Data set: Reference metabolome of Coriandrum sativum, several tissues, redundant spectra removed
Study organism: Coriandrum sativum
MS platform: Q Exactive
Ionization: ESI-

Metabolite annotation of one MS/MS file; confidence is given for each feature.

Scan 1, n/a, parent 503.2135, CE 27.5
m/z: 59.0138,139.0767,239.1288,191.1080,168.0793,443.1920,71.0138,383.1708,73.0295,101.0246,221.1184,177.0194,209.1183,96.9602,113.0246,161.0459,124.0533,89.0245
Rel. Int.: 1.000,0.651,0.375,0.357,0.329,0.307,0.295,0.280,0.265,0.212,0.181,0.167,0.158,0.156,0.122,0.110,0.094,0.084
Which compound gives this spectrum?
Ion formula C23H35O12-; adduct and structure open.
Peak assignments: 443.1920: C21H31O10- loss of C2H4O2 | 383.1708: C19H27O8- loss of C4H8O4 | 239.1288: C13H19O4- | 221.1184: C13H17O3- | 209.1183: C12H17O3- | 191.1080: C12H15O2- | 177.0194: C9H5O4- | 168.0793: C9H12O3-• | 161.0459: C6H9O5- | 139.0767: C8H11O2- | 113.0246: C5H5O3- | 101.0246: C4H5O3- | 89.0245: C3H5O3- | 73.0295: C3H5O2- | 71.0138: C3H3O2- | 59.0138: C2H3O2-

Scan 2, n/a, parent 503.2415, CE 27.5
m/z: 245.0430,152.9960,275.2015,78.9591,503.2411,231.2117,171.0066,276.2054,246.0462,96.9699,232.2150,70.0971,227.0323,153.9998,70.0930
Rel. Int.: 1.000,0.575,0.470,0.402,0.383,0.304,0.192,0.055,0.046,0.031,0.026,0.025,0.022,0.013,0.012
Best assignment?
[M-H]- of LPG 18:4, C24H41O9P (rule-based lipid annotation).
Peak assignments: 503.2411: C24H40O9P- (precursor) | 275.2015: C18H27O2- | 245.0430: C6H14O8P- | 231.2117: C17H27- | 171.0066: C3H8O6P- | 152.9960: C3H6O5P- | 78.9591: O3P-

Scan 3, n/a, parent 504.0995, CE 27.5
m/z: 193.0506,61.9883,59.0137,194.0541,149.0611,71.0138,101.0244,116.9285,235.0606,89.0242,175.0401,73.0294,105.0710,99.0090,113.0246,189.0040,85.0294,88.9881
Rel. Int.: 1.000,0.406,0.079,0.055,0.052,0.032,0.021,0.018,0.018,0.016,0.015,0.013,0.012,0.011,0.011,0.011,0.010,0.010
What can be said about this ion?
Level 4: C19H22NO15-.
Peak assignments: 193.0506: C10H9O4- | 149.0611: C9H9O2- | 59.0137: C2H3O2-

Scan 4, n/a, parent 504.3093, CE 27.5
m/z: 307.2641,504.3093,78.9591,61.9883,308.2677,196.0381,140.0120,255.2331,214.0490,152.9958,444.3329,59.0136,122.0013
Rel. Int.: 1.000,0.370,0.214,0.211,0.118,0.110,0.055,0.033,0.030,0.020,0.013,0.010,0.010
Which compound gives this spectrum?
[M-H]- of LPE 20:2, C25H48NO7P (rule-based lipid annotation).
Peak assignments: 504.3093: C25H47NO7P- (precursor) | 307.2641: C20H35O2- loss of C5H12NO5P | 196.0381: C5H11NO5P- | 140.0120: C2H7NO4P- | 78.9591: O3P-

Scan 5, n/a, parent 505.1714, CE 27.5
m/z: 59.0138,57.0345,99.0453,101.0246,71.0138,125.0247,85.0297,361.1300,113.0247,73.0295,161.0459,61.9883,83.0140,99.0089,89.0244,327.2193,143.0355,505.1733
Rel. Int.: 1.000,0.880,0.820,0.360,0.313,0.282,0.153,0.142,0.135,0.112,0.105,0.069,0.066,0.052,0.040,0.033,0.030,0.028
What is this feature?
Best ion formula, uncertain: C25H29O11-.
Peak assignments: 505.1733: C25H29O11- (precursor) | 361.1300: C19H21O7- loss of C6H8O4 | 161.0459: C6H9O5- | 125.0247: C6H5O3- | 113.0247: C5H5O3- | 101.0246: C4H5O3- | 99.0453: C5H7O2- | 99.0089: C4H3O3- | 89.0244: C3H5O3- | 85.0297: C4H5O2- | 83.0140: C4H3O2- | 73.0295: C3H5O2- | 71.0138: C3H3O2- | 59.0138: C2H3O2- | 57.0345: C3H5O-

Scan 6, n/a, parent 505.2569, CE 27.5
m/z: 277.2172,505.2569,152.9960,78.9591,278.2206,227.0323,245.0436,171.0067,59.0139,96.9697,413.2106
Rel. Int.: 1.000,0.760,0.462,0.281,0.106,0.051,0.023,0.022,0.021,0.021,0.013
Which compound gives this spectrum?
Lipid: LPG 18:3 (C24H43O9P, [M-H]-). Double-bond position and branching are not determined.
Peak assignments: 505.2569: C24H42O9P- (precursor) | 277.2172: C18H29O2- | 227.0323: C6H12O7P- | 152.9960: C3H6O5P- | 78.9591: O3P-

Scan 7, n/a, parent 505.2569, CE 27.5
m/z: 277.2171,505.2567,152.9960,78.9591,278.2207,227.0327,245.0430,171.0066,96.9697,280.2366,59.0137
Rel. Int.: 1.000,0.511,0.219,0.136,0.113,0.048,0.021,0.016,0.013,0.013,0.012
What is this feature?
lysophosphatidylglycerol; LPG 18:3; C24H43O9P; [M-H]-.
Peak assignments: 505.2567: C24H42O9P- (precursor) | 277.2171: C18H29O2- | 227.0327: C6H12O7P- | 152.9960: C3H6O5P- | 78.9591: O3P-

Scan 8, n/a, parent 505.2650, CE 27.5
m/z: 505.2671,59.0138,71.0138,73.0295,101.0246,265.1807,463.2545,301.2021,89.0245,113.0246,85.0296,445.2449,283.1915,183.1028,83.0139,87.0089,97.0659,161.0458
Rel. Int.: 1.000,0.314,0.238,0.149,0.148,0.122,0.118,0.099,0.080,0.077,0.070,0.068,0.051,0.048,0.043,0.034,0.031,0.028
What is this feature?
Ion formula C24H41O11-; adduct and structure open.
Peak assignments: 505.2671: C24H41O11- (precursor) | 463.2545: C22H39O10- loss of C2H2O | 445.2449: C22H37O9- loss of C2H4O2 | 301.2021: C16H29O5- | 283.1915: C16H27O4- | 265.1807: C16H25O3- | 183.1028: C10H15O3- | 161.0458: C6H9O5- | 113.0246: C5H5O3- | 101.0246: C4H5O3- | 97.0659: C6H9O- | 89.0245: C3H5O3- | 87.0089: C3H3O3- | 85.0296: C4H5O2- | 83.0139: C4H3O2- | 73.0295: C3H5O2- | 71.0138: C3H3O2- | 59.0138: C2H3O2-

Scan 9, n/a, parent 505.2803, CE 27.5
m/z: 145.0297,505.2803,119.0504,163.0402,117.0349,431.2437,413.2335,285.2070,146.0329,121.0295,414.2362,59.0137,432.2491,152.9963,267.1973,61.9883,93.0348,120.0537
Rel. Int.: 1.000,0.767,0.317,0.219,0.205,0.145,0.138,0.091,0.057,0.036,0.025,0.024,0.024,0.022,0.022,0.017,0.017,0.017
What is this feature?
Ion formula C28H41O8-; adduct and structure open.
Peak assignments: 505.2803: C28H41O8- (precursor) | 431.2437: C25H35O6- loss of C3H6O2 | 413.2335: C25H33O5- loss of C3H8O3 | 285.2070: C16H29O4- | 163.0402: C9H7O3- | 145.0297: C9H5O2- | 119.0504: C8H7O- | 117.0349: C8H5O-

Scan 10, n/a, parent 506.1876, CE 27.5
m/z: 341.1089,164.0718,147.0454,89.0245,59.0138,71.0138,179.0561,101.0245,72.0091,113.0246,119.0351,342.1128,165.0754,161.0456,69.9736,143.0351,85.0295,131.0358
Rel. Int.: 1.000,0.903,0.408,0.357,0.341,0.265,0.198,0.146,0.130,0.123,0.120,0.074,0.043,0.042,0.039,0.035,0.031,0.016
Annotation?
Formula only (level 4): ion C21H32NO13-; adduct uncertain.
Peak assignments: 341.1089: C12H21O11- loss of C9H11NO2 | 179.0561: C6H11O6- | 164.0718: C9H10NO2- | 161.0456: C6H9O5- | 147.0454: C9H7O2- | 119.0351: C4H7O4- | 113.0246: C5H5O3- | 101.0245: C4H5O3- | 89.0245: C3H5O3- | 72.0091: C2H2NO2- | 71.0138: C3H3O2- | 59.0138: C2H3O2-

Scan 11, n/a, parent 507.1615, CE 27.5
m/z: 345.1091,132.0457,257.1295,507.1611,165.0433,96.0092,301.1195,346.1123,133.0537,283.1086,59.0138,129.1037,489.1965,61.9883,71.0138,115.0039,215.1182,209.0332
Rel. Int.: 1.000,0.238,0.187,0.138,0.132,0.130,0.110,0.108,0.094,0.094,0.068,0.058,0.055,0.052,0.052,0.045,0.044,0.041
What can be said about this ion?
Likely formula C23H28N2O11 ([M-H]-, ion C23H27N2O11-).
Peak assignments: 507.1611: C23H27N2O11- (precursor) | 345.1091: C17H17N2O6- loss of C6H10O5 | 301.1195: C16H17N2O4- | 283.1086: C16H15N2O3- | 257.1295: C15H17N2O2- | 165.0433: C8H7NO3-• | 132.0457: C8H6NO- | 129.1037: C6H13N2O- | 115.0039: C4H3O4- | 96.0092: C4H2NO2- | 71.0138: C3H3O2- | 59.0138: C2H3O2-

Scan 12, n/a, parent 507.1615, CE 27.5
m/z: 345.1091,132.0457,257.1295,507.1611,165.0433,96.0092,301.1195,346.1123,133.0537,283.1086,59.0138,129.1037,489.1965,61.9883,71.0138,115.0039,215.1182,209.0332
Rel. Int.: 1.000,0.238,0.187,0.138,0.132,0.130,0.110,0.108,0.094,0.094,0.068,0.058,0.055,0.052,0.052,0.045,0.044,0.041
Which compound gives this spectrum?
Likely formula C23H28N2O11 ([M-H]-, ion C23H27N2O11-).
Peak assignments: 507.1611: C23H27N2O11- (precursor) | 345.1091: C17H17N2O6- loss of C6H10O5 | 301.1195: C16H17N2O4- | 283.1086: C16H15N2O3- | 257.1295: C15H17N2O2- | 165.0433: C8H7NO3-• | 132.0457: C8H6NO- | 129.1037: C6H13N2O- | 115.0039: C4H3O4- | 96.0092: C4H2NO2- | 71.0138: C3H3O2- | 59.0138: C2H3O2-

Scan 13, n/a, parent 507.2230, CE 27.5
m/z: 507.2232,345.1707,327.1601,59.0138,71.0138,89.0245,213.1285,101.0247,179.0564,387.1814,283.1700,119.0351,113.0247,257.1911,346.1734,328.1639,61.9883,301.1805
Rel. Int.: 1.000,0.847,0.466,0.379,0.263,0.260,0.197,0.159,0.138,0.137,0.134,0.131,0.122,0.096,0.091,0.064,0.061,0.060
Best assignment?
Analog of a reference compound (CC(C)=CCc1cc(OC2OC(CO)C(O)C(O)C2O)cc(CC=C(C)C)c1C(O)C(=O)O); mass difference +42.0106, +C2H2O. So [M-H]- of C26H36O10. The link is tentative.
Peak assignments: 507.2232: C26H35O10- (precursor) | 345.1707: C20H25O5- loss of C6H10O5 | 327.1601: C20H23O4- loss of C6H12O6 | 301.1805: C19H25O3- | 283.1700: C19H23O2- | 179.0564: C6H11O6- | 119.0351: C4H7O4- | 113.0247: C5H5O3- | 101.0247: C4H5O3- | 89.0245: C3H5O3- | 71.0138: C3H3O2- | 59.0138: C2H3O2-

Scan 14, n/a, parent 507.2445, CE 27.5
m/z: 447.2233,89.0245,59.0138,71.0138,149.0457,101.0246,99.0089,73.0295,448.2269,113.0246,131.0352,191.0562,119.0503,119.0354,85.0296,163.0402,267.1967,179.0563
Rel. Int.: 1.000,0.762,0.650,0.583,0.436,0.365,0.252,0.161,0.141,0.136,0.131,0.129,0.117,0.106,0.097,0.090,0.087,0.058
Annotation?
Likely formula C21H36O10 ([M+CH3COO]-, ion C23H39O12-). Class: Prenol lipids.
Peak assignments: 447.2233: C21H35O10- loss of C2H4O2 | 267.1967: C16H27O3- | 191.0562: C7H11O6- | 179.0563: C6H11O6- | 163.0402: C9H7O3- | 149.0457: C5H9O5- | 131.0352: C5H7O4- | 119.0503: C8H7O- | 119.0354: C4H7O4- | 113.0246: C5H5O3- | 101.0246: C4H5O3- | 99.0089: C4H3O3- | 89.0245: C3H5O3- | 85.0296: C4H5O2- | 73.0295: C3H5O2- | 71.0138: C3H3O2- | 59.0138: C2H3O2-

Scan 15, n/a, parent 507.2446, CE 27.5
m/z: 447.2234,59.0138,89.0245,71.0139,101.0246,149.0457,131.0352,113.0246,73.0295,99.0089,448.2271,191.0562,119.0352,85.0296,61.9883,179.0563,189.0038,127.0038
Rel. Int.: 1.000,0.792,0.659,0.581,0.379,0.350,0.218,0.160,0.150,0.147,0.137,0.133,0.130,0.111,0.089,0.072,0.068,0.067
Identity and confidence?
Likely formula C21H36O10 ([M+CH3COO]-, ion C23H39O12-).
Peak assignments: 447.2234: C21H35O10- loss of C2H4O2 | 191.0562: C7H11O6- | 189.0038: C6H5O7- | 179.0563: C6H11O6- | 149.0457: C5H9O5- | 131.0352: C5H7O4- | 127.0038: C5H3O4- | 119.0352: C4H7O4- | 113.0246: C5H5O3- | 101.0246: C4H5O3- | 99.0089: C4H3O3- | 89.0245: C3H5O3- | 85.0296: C4H5O2- | 73.0295: C3H5O2- | 71.0139: C3H3O2- | 59.0138: C2H3O2-

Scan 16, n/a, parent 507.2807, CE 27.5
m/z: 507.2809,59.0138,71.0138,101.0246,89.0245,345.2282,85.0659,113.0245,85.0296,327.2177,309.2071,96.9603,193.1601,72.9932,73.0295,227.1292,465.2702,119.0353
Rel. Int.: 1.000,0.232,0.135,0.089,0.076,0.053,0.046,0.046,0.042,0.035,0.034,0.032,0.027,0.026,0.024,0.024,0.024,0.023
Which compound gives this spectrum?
Ion formula C24H43O11-; adduct and structure open.
Peak assignments: 507.2809: C24H43O11- (precursor) | 465.2702: C22H41O10- loss of C2H2O | 345.2282: C18H33O6- loss of C6H10O5 | 327.2177: C18H31O5- loss of C6H12O6 | 309.2071: C18H29O4- loss of C6H14O7 | 227.1292: C12H19O4- | 193.1601: C13H21O- | 119.0353: C4H7O4- | 113.0245: C5H5O3- | 101.0246: C4H5O3- | 89.0245: C3H5O3- | 85.0659: C5H9O- | 85.0296: C4H5O2- | 73.0295: C3H5O2- | 72.9932: C2HO3- | 71.0138: C3H3O2- | 59.0138: C2H3O2-

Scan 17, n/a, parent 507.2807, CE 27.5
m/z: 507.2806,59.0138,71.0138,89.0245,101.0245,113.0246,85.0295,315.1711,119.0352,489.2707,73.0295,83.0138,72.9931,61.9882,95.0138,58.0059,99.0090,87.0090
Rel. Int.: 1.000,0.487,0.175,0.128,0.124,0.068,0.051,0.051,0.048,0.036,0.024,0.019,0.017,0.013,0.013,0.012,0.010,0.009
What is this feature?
Likely formula C24H44O11 ([M-H]-, ion C24H43O11-).
Peak assignments: 507.2806: C24H43O11- (precursor) | 489.2707: C24H41O10- loss of H2O | 119.0352: C4H7O4- | 113.0246: C5H5O3- | 101.0245: C4H5O3- | 89.0245: C3H5O3- | 85.0295: C4H5O2- | 73.0295: C3H5O2- | 71.0138: C3H3O2- | 59.0138: C2H3O2-

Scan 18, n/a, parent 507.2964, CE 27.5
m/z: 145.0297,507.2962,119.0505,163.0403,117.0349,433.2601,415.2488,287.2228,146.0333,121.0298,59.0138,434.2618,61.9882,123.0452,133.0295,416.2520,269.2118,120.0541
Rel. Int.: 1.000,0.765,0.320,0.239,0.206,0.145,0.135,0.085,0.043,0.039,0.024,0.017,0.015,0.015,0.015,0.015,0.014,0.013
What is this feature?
Ion formula C28H43O8-; adduct and structure open.
Peak assignments: 507.2962: C28H43O8- (precursor) | 433.2601: C25H37O6- loss of C3H6O2 | 415.2488: C25H35O5- loss of C3H8O3 | 287.2228: C16H31O4- | 163.0403: C9H7O3- | 145.0297: C9H5O2- | 119.0505: C8H7O- | 117.0349: C8H5O-

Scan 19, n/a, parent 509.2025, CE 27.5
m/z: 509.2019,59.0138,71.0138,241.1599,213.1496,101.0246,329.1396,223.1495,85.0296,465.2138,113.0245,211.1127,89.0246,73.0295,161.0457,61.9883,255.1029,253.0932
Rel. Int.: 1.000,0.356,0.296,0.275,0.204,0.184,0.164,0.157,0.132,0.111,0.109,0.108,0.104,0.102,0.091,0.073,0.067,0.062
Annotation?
Ion formula C25H33O11-; adduct and structure open.
Peak assignments: 509.2019: C25H33O11- (precursor) | 465.2138: C24H33O9- loss of CO2 | 329.1396: C19H21O5- loss of C6H12O6 | 255.1029: C16H15O3- | 253.0932: C9H17O8- | 241.1599: C17H21O- | 223.1495: C17H19- | 213.1496: C12H21O3- | 211.1127: C15H15O- | 161.0457: C6H9O5- | 113.0245: C5H5O3- | 101.0246: C4H5O3- | 89.0246: C3H5O3- | 85.0296: C4H5O2- | 73.0295: C3H5O2- | 71.0138: C3H3O2- | 59.0138: C2H3O2-

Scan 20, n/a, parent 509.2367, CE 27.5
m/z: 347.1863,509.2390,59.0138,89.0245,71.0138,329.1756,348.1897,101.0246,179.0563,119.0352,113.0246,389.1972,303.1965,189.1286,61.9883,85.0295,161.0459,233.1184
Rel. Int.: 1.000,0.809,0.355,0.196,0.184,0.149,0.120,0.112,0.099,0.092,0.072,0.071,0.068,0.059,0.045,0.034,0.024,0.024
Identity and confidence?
Likely formula C26H38O10 ([M-H]-, ion C26H37O10-).
Peak assignments: 509.2390: C26H37O10- (precursor) | 389.1972: C22H29O6- loss of C4H8O4 | 347.1863: C20H27O5- loss of C6H10O5 | 329.1756: C20H25O4- loss of C6H12O6 | 303.1965: C19H27O3- | 189.1286: C13H17O- | 179.0563: C6H11O6- | 119.0352: C4H7O4- | 113.0246: C5H5O3- | 101.0246: C4H5O3- | 89.0245: C3H5O3- | 71.0138: C3H3O2- | 59.0138: C2H3O2-

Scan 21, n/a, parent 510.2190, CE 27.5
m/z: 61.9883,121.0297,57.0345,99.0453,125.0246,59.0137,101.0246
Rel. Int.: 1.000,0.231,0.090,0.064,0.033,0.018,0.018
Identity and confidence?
Precursor ion composition C21H36NO13-; no structure assigned.
Peak assignments: 121.0297: C7H5O2- | 99.0453: C5H7O2- | 57.0345: C3H5O-

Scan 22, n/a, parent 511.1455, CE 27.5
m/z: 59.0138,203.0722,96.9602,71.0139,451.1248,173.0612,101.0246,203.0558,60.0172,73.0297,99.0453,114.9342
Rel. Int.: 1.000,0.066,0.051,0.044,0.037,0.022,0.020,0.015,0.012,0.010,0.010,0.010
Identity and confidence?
Best ion formula, uncertain: C23H27O13-.
Peak assignments: 203.0722: C12H11O3- | 71.0139: C3H3O2- | 59.0138: C2H3O2-

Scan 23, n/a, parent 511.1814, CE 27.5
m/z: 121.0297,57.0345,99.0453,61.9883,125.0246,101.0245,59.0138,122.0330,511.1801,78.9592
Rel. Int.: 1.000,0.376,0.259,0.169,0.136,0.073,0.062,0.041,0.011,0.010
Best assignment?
Ion formula C24H31O12-; adduct and structure open.
Peak assignments: 511.1801: C24H31O12- (precursor) | 125.0246: C6H5O3- | 121.0297: C7H5O2- | 101.0245: C4H5O3- | 99.0453: C5H7O2- | 59.0138: C2H3O2- | 57.0345: C3H5O-

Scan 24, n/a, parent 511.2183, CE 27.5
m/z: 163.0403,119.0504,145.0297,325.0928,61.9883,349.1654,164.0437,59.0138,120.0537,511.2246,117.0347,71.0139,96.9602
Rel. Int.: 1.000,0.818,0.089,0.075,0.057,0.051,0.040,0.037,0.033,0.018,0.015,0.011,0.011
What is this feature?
Likely formula C25H36O11 ([M-H]-, ion C25H35O11-).
Peak assignments: 511.2246: C25H35O11- (precursor) | 349.1654: C19H25O6- loss of C6H10O5 | 325.0928: C15H17O8- loss of C10H18O3 | 163.0403: C9H7O3- | 145.0297: C9H5O2- | 119.0504: C8H7O-

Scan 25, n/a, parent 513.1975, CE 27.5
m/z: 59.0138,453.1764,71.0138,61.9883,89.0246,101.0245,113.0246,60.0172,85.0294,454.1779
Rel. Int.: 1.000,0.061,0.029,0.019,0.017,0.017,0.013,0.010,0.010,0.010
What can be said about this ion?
Best ion formula, uncertain: C24H33O12-.
Peak assignments: 453.1764: C22H29O10- loss of C2H4O2 | 59.0138: C2H3O2-

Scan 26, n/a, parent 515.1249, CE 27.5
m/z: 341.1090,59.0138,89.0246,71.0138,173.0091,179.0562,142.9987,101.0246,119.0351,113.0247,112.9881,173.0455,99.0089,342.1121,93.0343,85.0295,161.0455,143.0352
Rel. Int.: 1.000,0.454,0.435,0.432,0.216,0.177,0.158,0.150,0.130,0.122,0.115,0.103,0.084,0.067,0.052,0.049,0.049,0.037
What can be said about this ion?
Ion formula C18H27O17-; adduct and structure open.
Peak assignments: 341.1090: C12H21O11- loss of C6H6O6 | 179.0562: C6H11O6- | 173.0455: C7H9O5- | 173.0091: C6H5O6- | 161.0455: C6H9O5- | 142.9987: C5H3O5- | 119.0351: C4H7O4- | 113.0247: C5H5O3- | 112.9881: C4HO4- | 101.0246: C4H5O3- | 99.0089: C4H3O3- | 93.0343: C6H5O- | 89.0246: C3H5O3- | 85.0295: C4H5O2- | 71.0138: C3H3O2- | 59.0138: C2H3O2-

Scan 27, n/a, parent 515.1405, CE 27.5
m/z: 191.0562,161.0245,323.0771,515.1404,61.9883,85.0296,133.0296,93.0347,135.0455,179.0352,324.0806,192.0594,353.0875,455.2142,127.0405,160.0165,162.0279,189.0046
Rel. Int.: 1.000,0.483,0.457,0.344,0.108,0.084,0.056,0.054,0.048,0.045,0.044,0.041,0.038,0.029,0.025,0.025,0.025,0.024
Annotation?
Ion formula C22H27O14-; adduct and structure open.
Peak assignments: 515.1404: C22H27O14- (precursor) | 323.0771: C15H15O8- loss of C7H12O6 | 191.0562: C7H11O6- | 179.0352: C9H7O4- | 161.0245: C9H5O3- | 135.0455: C8H7O2- | 133.0296: C8H5O2- | 93.0347: C6H5O- | 85.0296: C4H5O2-

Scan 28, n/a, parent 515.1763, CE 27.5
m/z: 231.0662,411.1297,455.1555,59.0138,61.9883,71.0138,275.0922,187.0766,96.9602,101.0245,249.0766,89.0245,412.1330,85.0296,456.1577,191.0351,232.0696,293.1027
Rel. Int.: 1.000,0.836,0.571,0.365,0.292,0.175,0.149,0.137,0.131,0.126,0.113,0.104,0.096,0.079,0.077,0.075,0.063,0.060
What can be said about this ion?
Ion formula C23H31O13-; adduct and structure open.
Peak assignments: 455.1555: C21H27O11- loss of C2H4O2 | 411.1297: C19H23O10- loss of C4H8O3 | 293.1027: C15H17O6- | 275.0922: C15H15O5- | 249.0766: C13H13O5- | 231.0662: C13H11O4- | 191.0351: C10H7O4- | 187.0766: C12H11O2- | 101.0245: C4H5O3- | 89.0245: C3H5O3- | 85.0296: C4H5O2- | 71.0138: C3H3O2- | 59.0138: C2H3O2-

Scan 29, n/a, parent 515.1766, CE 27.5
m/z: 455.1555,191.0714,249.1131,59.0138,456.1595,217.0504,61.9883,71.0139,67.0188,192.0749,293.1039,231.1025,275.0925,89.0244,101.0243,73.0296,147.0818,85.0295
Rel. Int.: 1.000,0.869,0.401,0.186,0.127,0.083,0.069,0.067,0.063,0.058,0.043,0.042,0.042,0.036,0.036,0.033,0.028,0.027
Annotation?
Ion formula C23H31O13-; adduct and structure open.
Peak assignments: 455.1555: C21H27O11- loss of C2H4O2 | 293.1039: C15H17O6- | 275.0925: C15H15O5- | 249.1131: C14H17O4- | 231.1025: C14H15O3- | 217.0504: C12H9O4- | 191.0714: C11H11O3- | 71.0139: C3H3O2- | 67.0188: C4H3O- | 59.0138: C2H3O2-
